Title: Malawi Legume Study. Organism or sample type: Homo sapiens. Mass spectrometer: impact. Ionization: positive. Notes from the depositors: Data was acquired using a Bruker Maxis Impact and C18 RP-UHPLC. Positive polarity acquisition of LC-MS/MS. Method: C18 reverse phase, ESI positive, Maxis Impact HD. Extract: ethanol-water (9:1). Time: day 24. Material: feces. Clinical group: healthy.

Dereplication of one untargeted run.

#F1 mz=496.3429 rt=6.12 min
104.107 Th / 24.1 C5H14NO+
125.001 Th / 4.6
166.067 Th / 2.2
184.074 Th / 50.2 C5H15NO4P+
185.076 Th / 3.5
313.277 Th / 4.2
433.261 Th / 2.3
451.276 Th / 3.0
478.333 Th / 3.9 C24H49NO6P+ loss of H2O
496.343 Th / 100.0 C24H51NO7P+ (precursor)
Result: Lipid: LPC 16:0 (C24H50NO7P, [M+H]+). Branching and the place of the chain on the backbone are not determined.

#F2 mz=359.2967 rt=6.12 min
81.069 Th / 19.5 C6H9+
95.085 Th / 15.7 C7H11+
107.085 Th / 6.6 C8H11+
121.101 Th / 17.2 C9H13+
123.116 Th / 13.3 C9H15+
135.117 Th / 32.2 C10H15+
149.135 Th / 29.8
151.112 Th / 8.5 C10H15O+
161.136 Th / 5.9
163.149 Th / 17.8 C12H19+ loss of C12H20O2
181.121 Th / 7.8
191.181 Th / 9.6
195.142 Th / 8.5
203.180 Th / 11.1 C15H23+ loss of C9H16O2
209.157 Th / 9.5
223.167 Th / 6.8
249.186 Th / 15.4 C16H25O2+ loss of C8H14
263.201 Th / 8.9 C17H27O2+ loss of C7H12
323.274 Th / 9.7 C24H35+ loss of 2 H2O
341.288 Th / 11.7
342.292 Th / 6.9
359.296 Th / 100.0 C24H39O2+ (precursor)
Result: Ion formula C24H39O2+; adduct and structure open. Confidence 1.00.

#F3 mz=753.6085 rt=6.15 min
135.116 Th / 4.4 C10H15+
149.132 Th / 8.9 C11H17+
163.150 Th / 4.2
181.123 Th / 4.0 C11H17O2+
195.140 Th / 7.4
209.155 Th / 4.7 C13H21O2+
249.185 Th / 6.2 C16H25O2+
323.275 Th / 5.5 C24H35+
341.286 Th / 10.3 C24H37O+
359.297 Th / 100.0 C24H39O2+
360.302 Th / 27.6
361.303 Th / 4.0
Result: Ion formula C48H81O6+; adduct and structure open. Confidence 1.00.

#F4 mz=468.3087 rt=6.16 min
107.966 Th / 5.5
133.107 Th / 6.1
155.004 Th / 7.8
214.163 Th / 6.8
263.010 Th / 5.7
296.296 Th / 15.4 C19H38NO+ loss of C3H9O6P
299.264 Th / 8.9
309.005 Th / 8.3
327.289 Th / 100.0 C20H39O3+ loss of C2H8NO4P
328.295 Th / 22.0
329.204 Th / 5.7
402.380 Th / 6.1
407.255 Th / 6.6 C20H40O6P+ loss of C2H7NO
421.269 Th / 11.4 C21H42O6P+ loss of CH5NO
424.512 Th / 5.3
426.765 Th / 5.5
447.281 Th / 5.3
450.306 Th / 21.6
451.301 Th / 7.8
465.938 Th / 5.7
466.339 Th / 5.1
468.312 Th / 46.3 C22H47NO7P+ (precursor)
Result: LPE 17:0, C22H46NO7P, [M+H]+; lysophosphatidylethanolamine by its class-specific fragments.

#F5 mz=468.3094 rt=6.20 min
83.050 Th / 8.8 C5H7O+
155.015 Th / 7.0
223.058 Th / 8.8
274.089 Th / 7.0
296.295 Th / 28.6 C19H38NO+ loss of C3H9O6P
298.279 Th / 8.3
299.260 Th / 22.3 C18H35O3+ loss of C4H12NO4P
318.684 Th / 8.1
327.175 Th / 7.5
327.287 Th / 100.0 C20H39O3+ loss of C2H8NO4P
328.293 Th / 26.5
390.454 Th / 8.3
407.255 Th / 17.4 C20H40O6P+ loss of C2H7NO
408.268 Th / 7.8
424.446 Th / 8.1
427.404 Th / 7.8
429.240 Th / 9.4
440.968 Th / 8.6
450.297 Th / 29.6 C22H45NO6P+ loss of H2O
451.303 Th / 23.4
466.291 Th / 6.8
468.309 Th / 70.4 C22H47NO7P+ (precursor)
Result: [M+H]+ of LPE 17:0, C22H46NO7P (rule-based lipid annotation). Branching and the place of the chain on the backbone are not determined.

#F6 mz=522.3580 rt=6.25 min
86.093 Th / 6.6
98.982 Th / 13.0
104.108 Th / 25.5 C5H14NO+
106.050 Th / 7.7 C3H8NO3+
132.928 Th / 6.9
184.072 Th / 69.2 C5H15NO4P+
185.076 Th / 9.8
314.287 Th / 7.2
339.268 Th / 6.6
339.298 Th / 9.6
341.249 Th / 8.5 C23H33O2+ loss of C3H20NO5P
341.310 Th / 16.2
350.876 Th / 7.7
386.718 Th / 7.7
446.239 Th / 9.8
479.720 Th / 6.9
498.039 Th / 8.5
507.051 Th / 7.2
512.468 Th / 9.0
519.320 Th / 9.8
520.798 Th / 8.8
522.355 Th / 100.0 C26H53NO7P+ (precursor)
Result: Fragments are those of a lysophosphatidylcholine. Mass fits LPC 18:1, C26H52NO7P, as [M+H]+.

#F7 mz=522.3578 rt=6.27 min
86.098 Th / 10.0
104.107 Th / 40.3 C5H14NO+
124.997 Th / 4.5
173.021 Th / 4.7 C3H10O6P+
184.074 Th / 64.6 C5H15NO4P+
257.070 Th / 4.7
260.062 Th / 4.7
262.115 Th / 4.8
265.251 Th / 5.9 C18H33O+
310.842 Th / 4.8
342.674 Th / 4.5
354.297 Th / 4.5
357.296 Th / 6.8
383.383 Th / 5.4
439.260 Th / 5.0
475.239 Th / 5.3
486.023 Th / 5.1
508.305 Th / 6.2
519.322 Th / 5.1
519.350 Th / 6.1
520.349 Th / 8.9
522.355 Th / 100.0
Result: [M+H]+ of LPC 18:1, C26H52NO7P (rule-based lipid annotation). The chain is known only by its carbons and double bonds.

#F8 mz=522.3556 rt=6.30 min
86.095 Th / 8.1 C5H12N+
104.107 Th / 21.9 C5H14NO+
184.074 Th / 100.0 C5H15NO4P+
341.308 Th / 4.6
504.353 Th / 6.9
522.356 Th / 82.4 C26H53NO7P+ (precursor)
Result: lysophosphatidylcholine; LPC 18:1; C26H52NO7P; [M+H]+. The chain is known only by its carbons and double bonds.

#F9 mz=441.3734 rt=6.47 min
95.085 Th / 21.7 C7H11+
109.102 Th / 17.6 C8H13+
133.100 Th / 12.1 C10H13+
135.116 Th / 14.5 C10H15+
149.133 Th / 12.6 C11H17+
161.133 Th / 15.8 C12H17+
163.148 Th / 30.2 C12H19+
175.148 Th / 12.1 C13H19+
177.163 Th / 12.1 C13H21+
193.158 Th / 12.8 C13H21O+
195.175 Th / 11.9 C13H23O+
201.163 Th / 12.4 C15H21+
203.180 Th / 29.3 C15H23+
217.198 Th / 17.2
219.174 Th / 19.7 C15H23O+
221.190 Th / 28.6 C15H25O+
229.195 Th / 12.4 C17H25+
233.191 Th / 19.9 C16H25O+
247.205 Th / 17.1 C17H27O+ loss of C13H22O
423.362 Th / 75.1 C30H47O+ loss of H2O
424.365 Th / 25.5
441.373 Th / 100.0 C30H49O2+ (precursor)
Result: Ion formula C30H49O2+; adduct and structure open. Likely class: Prenol lipids. Confidence 1.00.

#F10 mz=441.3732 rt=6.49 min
95.085 Th / 13.6 C7H11+
111.080 Th / 10.9 C7H11O+
121.101 Th / 11.8 C9H13+
133.101 Th / 9.7 C10H13+
135.117 Th / 14.5 C10H15+
161.134 Th / 10.6
163.148 Th / 17.7 C12H19+
175.148 Th / 9.9 C13H19+
177.164 Th / 11.1 C13H21+
189.164 Th / 12.4 C14H21+
191.179 Th / 11.4 C14H23+
201.162 Th / 9.2
203.179 Th / 24.9 C15H23+
215.179 Th / 16.4 C16H23+
219.175 Th / 10.1 C15H23O+
221.191 Th / 17.0 C15H25O+
229.195 Th / 15.0 C17H25+
233.189 Th / 11.8 C16H25O+
247.206 Th / 15.2 C17H27O+ loss of C13H22O
423.364 Th / 49.5 C30H47O+ loss of H2O
424.366 Th / 25.7
441.373 Th / 100.0 C30H49O2+ (precursor)
Result: Ion formula C30H49O2+; adduct and structure open. Confidence 1.00.

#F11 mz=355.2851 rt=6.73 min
81.070 Th / 17.8 C6H9+
93.067 Th / 13.5
95.085 Th / 27.3 C7H11+
97.103 Th / 7.9
109.100 Th / 32.8
119.087 Th / 11.3 C9H11+
121.085 Th / 7.9
121.101 Th / 11.7 C9H13+
123.116 Th / 23.7 C9H15+
133.103 Th / 9.4
149.131 Th / 9.0
151.149 Th / 9.1 C11H19+
161.134 Th / 14.4 C12H17+ loss of C9H22O4
175.146 Th / 9.2
179.181 Th / 11.0
245.226 Th / 54.2 C18H29+ loss of C3H10O4
246.224 Th / 8.7
263.236 Th / 100.0 C18H31O+ loss of C3H8O3
264.242 Th / 31.8
337.276 Th / 39.0 C21H37O3+ loss of H2O
338.281 Th / 10.8
355.283 Th / 57.2 C21H39O4+ (precursor)
Result: Level 3: C21H38O4 | [M+H]+ | MG 18:2 or isomer.

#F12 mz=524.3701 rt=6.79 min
88.037 Th / 10.2
98.990 Th / 7.4
104.108 Th / 4.9 C5H14NO+
106.051 Th / 10.2 C3H8NO3+
124.997 Th / 7.8
155.012 Th / 11.5
165.087 Th / 5.3
184.073 Th / 100.0 C5H15NO4P+
185.080 Th / 8.5 C9H13O4+
304.284 Th / 4.9 C17H38NO3+
308.294 Th / 5.3 C20H38NO+
341.304 Th / 45.0 C21H41O3+ loss of C5H14NO4P
342.310 Th / 8.3
354.304 Th / 6.2
356.288 Th / 6.2
365.149 Th / 7.4
405.714 Th / 5.1
413.754 Th / 5.1
423.214 Th / 5.9
427.065 Th / 6.0
522.352 Th / 11.0
524.367 Th / 30.1 C26H55NO7P+ (precursor)
Result: Lipid: LPC 18:0 (C26H54NO7P, [M+H]+). Branching and the place of the chain on the backbone are not determined.

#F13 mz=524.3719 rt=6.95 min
88.039 Th / 7.3 C3H6NO2+
104.108 Th / 28.5 C5H14NO+
105.111 Th / 7.2
106.056 Th / 8.1
127.149 Th / 5.7 C9H19+
142.028 Th / 10.0
151.037 Th / 4.5
184.073 Th / 87.1 C5H15NO4P+
185.070 Th / 8.7
186.078 Th / 4.6
340.324 Th / 4.9 C21H42NO2+ loss of C5H13O5P
341.306 Th / 12.1 C21H41O3+ loss of C5H14NO4P
342.311 Th / 7.6
354.305 Th / 6.8
421.277 Th / 5.6
502.357 Th / 4.5
505.421 Th / 6.7
506.372 Th / 8.6
522.354 Th / 4.6
522.391 Th / 6.0
522.857 Th / 5.4
524.376 Th / 100.0 C26H55NO7P+ (precursor)
Result: Lipid: LPC 18:0 (C26H54NO7P, [M+H]+).

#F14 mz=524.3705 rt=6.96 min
104.107 Th / 8.3 C5H14NO+
106.048 Th / 5.1
125.002 Th / 8.2
155.013 Th / 3.6
167.976 Th / 2.7
183.960 Th / 2.8
184.073 Th / 57.6 C5H15NO4P+
184.107 Th / 3.3
199.038 Th / 2.6
285.126 Th / 2.5
341.308 Th / 16.4
342.314 Th / 2.7
354.299 Th / 6.1 C21H40NO3+ loss of C5H15O4P
421.273 Th / 6.5 C21H42O6P+ loss of C5H13NO
447.294 Th / 2.4
472.328 Th / 2.7
506.354 Th / 6.1
508.302 Th / 2.5
508.333 Th / 3.4
509.610 Th / 2.8
524.372 Th / 100.0 C26H55NO7P+ (precursor)
Result: Lipid: LPC 18:0 (C26H54NO7P, [M+H]+). The spectrum gives chain length, not branching or attachment site.

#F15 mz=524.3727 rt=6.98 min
86.097 Th / 2.2 C5H12N+
104.107 Th / 11.3 C5H14NO+
105.109 Th / 2.2
124.997 Th / 3.7
184.074 Th / 46.2 C5H15NO4P+
186.018 Th / 2.8
286.144 Th / 2.6
318.219 Th / 2.0 C16H33NO3P+
339.279 Th / 1.9
341.306 Th / 11.4 C21H41O3+ loss of C5H14NO4P
389.323 Th / 2.0
421.259 Th / 2.2
491.121 Th / 1.9
506.362 Th / 3.8 C26H53NO6P+ loss of H2O
507.365 Th / 2.0
522.360 Th / 3.2
524.373 Th / 100.0 C26H55NO7P+ (precursor)
Result: LPC 18:0, C26H54NO7P, [M+H]+; lysophosphatidylcholine by its class-specific fragments.

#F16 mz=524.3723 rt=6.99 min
104.107 Th / 19.5 C5H14NO+
125.000 Th / 7.8 C2H6O4P+
142.028 Th / 4.8
184.073 Th / 61.2 C5H15NO4P+
185.081 Th / 3.5 C9H13O4+
258.110 Th / 3.1 C8H21NO6P+
341.309 Th / 11.2
506.364 Th / 4.2 C26H53NO6P+ loss of H2O
524.371 Th / 100.0 C26H55NO7P+ (precursor)
Result: Level 3: LPC 18:0 | C26H54NO7P | [M+H]+.

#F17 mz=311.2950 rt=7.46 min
81.069 Th / 20.8
83.085 Th / 31.2 C6H11+
85.100 Th / 10.6
93.071 Th / 17.0 C7H9+
97.063 Th / 11.5
97.100 Th / 25.1 C7H13+
107.087 Th / 15.1 C8H11+
121.099 Th / 26.6
125.133 Th / 17.4 C9H17+ loss of C11H22O2
135.117 Th / 46.4 C10H15+ loss of C10H24O2
137.130 Th / 17.0
149.134 Th / 13.9
153.130 Th / 12.7
163.149 Th / 13.0 C12H19+ loss of C8H20O2
177.163 Th / 17.2
199.166 Th / 11.0
247.242 Th / 100.0 C18H31+ loss of C2H8O2
248.245 Th / 14.7
255.230 Th / 11.6 C16H31O2+ loss of C4H8
265.253 Th / 97.1 C18H33O+ loss of C2H6O
266.252 Th / 25.9
311.293 Th / 82.2 C20H39O2+ (precursor)
Result: C20H39O2+; most likely C20H38O2 as [M+H]+. No structure assigned. Confidence 0.96.

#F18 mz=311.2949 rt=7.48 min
81.069 Th / 13.9 C6H9+
83.085 Th / 26.5 C6H11+
95.086 Th / 18.2 C7H11+
97.101 Th / 31.6 C7H13+
109.099 Th / 8.9
111.077 Th / 10.6
111.116 Th / 7.8 C8H15+
121.102 Th / 8.9 C9H13+ loss of C11H26O2
123.116 Th / 14.4 C9H15+ loss of C11H24O2
125.097 Th / 10.8 C8H13O+ loss of C12H26O
125.134 Th / 11.0 C9H17+ loss of C11H22O2
135.116 Th / 26.7 C10H15+ loss of C10H24O2
139.111 Th / 12.2 C9H15O+ loss of C11H24O
149.129 Th / 11.4
163.148 Th / 11.9 C12H19+ loss of C8H20O2
167.141 Th / 8.0
167.177 Th / 8.0
247.241 Th / 100.0 C18H31+ loss of C2H8O2
248.242 Th / 10.5
265.252 Th / 82.0 C18H33O+ loss of C2H6O
270.278 Th / 17.0
311.295 Th / 89.5 C20H39O2+ (precursor)
Result: C20H39O2+; most likely C20H38O2 as [M+H]+. No structure assigned. Likely class: Fatty Acyls. Confidence 0.96.

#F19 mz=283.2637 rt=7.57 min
81.070 Th / 23.5 C6H9+
83.084 Th / 41.5
85.100 Th / 27.5
97.101 Th / 25.1 C7H13+ loss of C11H22O2
109.101 Th / 29.9 C8H13+ loss of C10H22O2
111.116 Th / 32.3 C8H15+ loss of C10H20O2
115.077 Th / 34.4
123.118 Th / 22.4 C9H15+ loss of C9H20O2
125.093 Th / 31.2
135.120 Th / 18.8
149.132 Th / 41.0 C11H17+ loss of C7H18O2
153.128 Th / 36.1 C10H17O+ loss of C8H18O
154.130 Th / 16.9
177.163 Th / 23.3
181.155 Th / 32.4
185.155 Th / 23.5
195.176 Th / 17.5 C13H23O+ loss of C5H12O
213.184 Th / 24.4 C13H25O2+ loss of C5H10
247.243 Th / 78.1 C18H31+ loss of 2 H2O
265.252 Th / 100.0 C18H33O+ loss of H2O
266.259 Th / 25.9
283.263 Th / 24.0 C18H35O2+ (precursor)
Result: Ion formula C18H35O2+; adduct and structure open. Confidence 1.00.

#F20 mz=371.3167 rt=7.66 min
81.068 Th / 6.8
83.084 Th / 10.6
85.103 Th / 9.2
89.059 Th / 10.9
97.099 Th / 6.7
115.076 Th / 8.5 C6H11O2+
121.104 Th / 6.5
129.090 Th / 11.3 C7H13O2+
135.116 Th / 23.8 C10H15+
139.111 Th / 8.6 C9H15O+
149.134 Th / 9.1 C11H17+
151.147 Th / 9.2 C11H19+
153.128 Th / 9.6 C10H17O+
163.148 Th / 9.8 C12H19+
171.135 Th / 11.5
185.152 Th / 7.2
209.188 Th / 6.3
247.242 Th / 22.1
265.254 Th / 100.0 C18H33O+ loss of C4H10O3
266.258 Th / 21.6
283.265 Th / 27.5 C18H35O2+ loss of C4H8O2
335.296 Th / 8.7 C22H39O2+ loss of 2 H2O
Result: C22H43O4+; most likely C22H42O4 as [M+H]+. No structure assigned. Confidence 0.97.
Candidates for C22H42O4 [M+H]+, with the chance of each: 12-butanoyloxyoctadecanoic acid, CCCCCCC(CCCCCCCCCCC(=O)O)OC(=O)CCC 0.09; 9-butanoyloxyoctadecanoic acid, CCCCCCCCCC(CCCCCCCC(=O)O)OC(=O)CCC 0.06; something else 0.85
